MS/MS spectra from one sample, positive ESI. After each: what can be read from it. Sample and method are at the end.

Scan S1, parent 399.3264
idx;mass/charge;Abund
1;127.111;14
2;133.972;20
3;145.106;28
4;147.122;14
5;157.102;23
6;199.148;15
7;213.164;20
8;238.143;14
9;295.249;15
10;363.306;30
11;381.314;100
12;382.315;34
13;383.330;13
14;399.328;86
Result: The ion is C27H43O2+. May be an in-source fragment. Eluted at 276 s.

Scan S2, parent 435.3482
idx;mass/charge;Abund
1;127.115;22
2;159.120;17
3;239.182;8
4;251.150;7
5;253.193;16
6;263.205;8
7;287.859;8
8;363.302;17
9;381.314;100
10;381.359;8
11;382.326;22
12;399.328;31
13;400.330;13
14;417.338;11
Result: The ion is C27H47O4+. Class: Steroids and steroid derivatives. Eluted at 276 s.

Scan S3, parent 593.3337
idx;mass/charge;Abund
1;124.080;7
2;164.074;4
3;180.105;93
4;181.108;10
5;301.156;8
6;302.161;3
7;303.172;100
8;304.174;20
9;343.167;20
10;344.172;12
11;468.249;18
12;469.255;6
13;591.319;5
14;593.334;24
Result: Ion C33H45N4O6+, likely [M+H]+ of C33H44N4O6; structure open. Eluted at 279 s.
Ranked candidates for C33H44N4O6 [M+H]+: Urobilinogen, CCC1=C(C)C(Cc2[nH]c(Cc3[nH]c(CC4NC(=O)C(C)=C4CC)c(C)c3CCC(=O)O)c(CCC(=O)O)c2C)NC1=O: 0.47; CCC1=C(C)C(Cc2[nH]c(Cc3[nH]c(CC4NC(=O)C(CC)=C4C)c(C)c3CCC(=O)O)c(CCC(=O)O)c2C)NC1=O: 0.14; none of these: 0.39

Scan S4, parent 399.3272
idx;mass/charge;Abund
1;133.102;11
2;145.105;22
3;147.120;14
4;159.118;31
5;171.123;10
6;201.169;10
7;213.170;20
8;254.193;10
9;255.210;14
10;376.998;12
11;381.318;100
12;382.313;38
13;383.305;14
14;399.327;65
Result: The ion is C27H43O2+. Eluted at 281 s.
Ranked candidates: CCCCC#CC(C)(O)C1CCC2C3CC=C4CC(O)CCC4(C)C3CCC21C as [M+H]+: 0.10; Secalciferol, C=C1CCC(O)CC1=CC=C1CCCC2(C)C1CCC2C(C)CCC(O)C(C)(C)O as [M+H-H2O]+: 0.05; CC1CC(CC(C)C2CCC3C4CC=C5CCCCC5(C)C4CCC23C)OC1=O as [M+H]+: 0.04; 24-keto-25dehydrocholesterol, C=C(C)C(=O)CCC(C)C1CCC2C3CC=C4CC(O)CCC4(C)C3CCC12C as [M+H]+: 0.04; CC(C)C(=O)C=CC(C)C1CCC2C3CC=C4CCC(O)CC4(C)C3CCC12C as [M+H]+: 0.04; none of these: 0.73

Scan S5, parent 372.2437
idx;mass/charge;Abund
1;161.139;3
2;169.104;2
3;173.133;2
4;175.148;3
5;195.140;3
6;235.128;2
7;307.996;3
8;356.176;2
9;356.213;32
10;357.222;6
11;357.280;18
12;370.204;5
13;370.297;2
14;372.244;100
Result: The ion is C25H30N3+. Class: Benzene and substituted derivatives. Eluted at 312 s.

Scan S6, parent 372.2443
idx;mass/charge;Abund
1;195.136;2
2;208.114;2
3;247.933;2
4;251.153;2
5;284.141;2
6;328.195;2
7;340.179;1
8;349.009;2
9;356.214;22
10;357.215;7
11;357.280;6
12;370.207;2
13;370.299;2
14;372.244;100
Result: The ion is C25H30N3+. Eluted at 313 s.

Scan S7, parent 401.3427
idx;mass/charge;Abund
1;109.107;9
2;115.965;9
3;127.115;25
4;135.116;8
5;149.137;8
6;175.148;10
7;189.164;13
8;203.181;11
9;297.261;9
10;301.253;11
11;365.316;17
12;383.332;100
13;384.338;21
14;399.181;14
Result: The ion is C27H45O2+. Eluted at 318 s.
Ranked candidates: alfacalcidol, C=C1C(=CC=C2CCCC3(C)C2CCC3C(C)CCCC(C)C)CC(O)CC1O as [M+H]+: 0.30; 3beta-hydroxy-5-cholesten-26-al, CC(C=O)CCCC(C)C1CCC2C3CC=C4CC(O)CCC4(C)C3CCC12C as [M+H]+: 0.06; 24S,25-dihydroxycholesterol, CC(CCC(O)C(C)(C)O)C1CCC2C3CC=C4CC(O)CCC4(C)C3CCC12C as [M+H-H2O]+: 0.05; 25-epoxycholesterol, CC(CCC1OC1(C)C)C1CCC2C3CC=C4CC(O)CCC4(C)C3CCC12C as [M+H]+: 0.05; none of these: 0.54

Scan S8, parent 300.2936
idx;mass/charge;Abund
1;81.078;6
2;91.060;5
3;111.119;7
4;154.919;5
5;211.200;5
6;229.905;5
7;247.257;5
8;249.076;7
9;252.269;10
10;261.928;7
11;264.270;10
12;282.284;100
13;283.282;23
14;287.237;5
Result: Unknown. Eluted at 322 s.

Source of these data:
Organism or sample type: Homo sapiens
Instrument: impact
Extract: ethanol-water (9:1)
Time: day 0
Clinical group: healthy
Material: feces
Method: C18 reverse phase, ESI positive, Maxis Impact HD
Title: Malawi Legume Study
